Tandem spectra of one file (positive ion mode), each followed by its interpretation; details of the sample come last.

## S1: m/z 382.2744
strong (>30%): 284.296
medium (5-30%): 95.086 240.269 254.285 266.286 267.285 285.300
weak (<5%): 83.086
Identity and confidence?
The ion is C18H41NO5P+. Class: Sphingolipids. (p = 0.98). Retention 4.4 min.
Assigned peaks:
m/z 284.296 C18H38NO+
m/z 254.285 C17H36N+
m/z 240.269 C16H34N+
m/z 95.086 C7H11+
m/z 83.086 C6H11+

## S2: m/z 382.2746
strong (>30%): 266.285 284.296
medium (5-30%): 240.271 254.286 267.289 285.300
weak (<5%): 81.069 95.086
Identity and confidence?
Tentative: SPBP 18:0;O2 (C18H40NO5P, [M+H]+). (sphingoid base phosphate). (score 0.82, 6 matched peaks). Retention 4.4 min.
Assigned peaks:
m/z 284.296 C18H38NO+
m/z 95.086 C7H11+
m/z 81.069 C6H9+

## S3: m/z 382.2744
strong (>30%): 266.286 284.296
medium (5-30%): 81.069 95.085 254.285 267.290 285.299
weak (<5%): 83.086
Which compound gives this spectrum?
[M+H]+ of C18H40NO5P. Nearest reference: SPBP 18:0;O2; the fit is partial. (sphingoid base phosphate). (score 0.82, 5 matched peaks). Retention 4.4 min.
Assigned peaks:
m/z 284.296 C18H38NO+
m/z 95.085 C7H11+
m/z 81.069 C6H9+

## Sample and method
Instrument: Maxis II HD
Preparation in this study: Commercial lipid standards diluted in solvent, 5 uL injected, positive ion mode on a Maxis II HD qTOF.
Method: positive mode, Maxis II HD qTOF
Run type: standard
Title: Lipid standards and lipid mixtures
Tags: qTOF, Lipids
